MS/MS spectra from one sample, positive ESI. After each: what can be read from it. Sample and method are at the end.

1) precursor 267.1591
93.0695 6 C7H9+ (C8H14O4 lost)
111.0815 4 C7H11O+ (C8H12O3 lost)
113.0964 8 C7H13O+ (C8H10O3 lost)
207.1375 10 C13H19O2+ (C2H4O2 lost)
249.1525 5
267.1581 100 C15H23O4+ precursor
Interpretation: Composition C15H23O4+; not identified further. RT = 281 s

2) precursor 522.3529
86.0958 5 C5H12N+
104.1060 24 C5H14NO+
105.1086 2
124.9986 6 C2H6O4P+
166.0614 3
184.0715 100 C5H15NO4P+
185.0755 7
258.1072 2
504.3424 6 C26H51NO6P+ (H2O lost)
519.3265 3
522.3530 15 C26H53NO7P+ precursor
Interpretation: Composition C26H53NO7P+; not identified further. Class: Glycerophospholipids. RT = 392 s

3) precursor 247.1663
83.0599 6 C4H7N2+ (C8H12N4 lost)
107.0611 5 C6H7N2+ (C6H12N4 lost)
124.0859 100 C6H10N3+ (C6H9N3 lost)
125.0885 12
148.0851 25 C8H10N3+ (C4H9N3 lost)
149.0874 10
150.9753 5
160.9690 4
165.1114 9 C8H13N4+ (C4H6N2 lost)
228.2320 3
245.1440 4
Interpretation: Tentative composition C12H19N6+. RT = 730 s

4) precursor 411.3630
81.0685 9 C6H9+
93.0712 8 C7H9+
95.0844 7 C7H11+
107.0838 9 C8H11+
109.1002 6 C8H13+
119.0855 6 C9H11+
135.1174 12 C10H15+
149.0945 10 C10H13O+
149.1327 8 C11H17+
161.0961 17 C11H13O+
163.1120 13 C11H15O+
163.1473 9 C12H19+
175.1124 15 C12H15O+
177.1620 11 C13H21+
189.1257 8 C13H17O+
189.1620 6 C14H21+
275.2725 14 C20H35+ (C9H12O lost)
411.3607 100 C29H47O+ precursor
Interpretation: Composition C29H47O+; not identified further. Class: Steroids and steroid derivatives. RT = 629 s.
Chance of each structure for C29H46O [M+H]+: Stigmasta-4,6-dien-3-one, CCC(CCC(C)C1CCC2C3C=CC4=CC(=O)CCC4(C)C3CCC12C)C(C)C (0.36); Stigmasta-3,5-dien-7-one, CCC(CCC(C)C1CCC2C3C(=O)C=C4C=CCCC4(C)C3CCC12C)C(C)C (0.06); other (0.58)

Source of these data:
Source: Homo sapiens
Mass spectrometer: maXis
Treatment: after probiotic supplement
Method: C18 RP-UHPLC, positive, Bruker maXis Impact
Clinical group: pregnant
Material: rectal swab
Data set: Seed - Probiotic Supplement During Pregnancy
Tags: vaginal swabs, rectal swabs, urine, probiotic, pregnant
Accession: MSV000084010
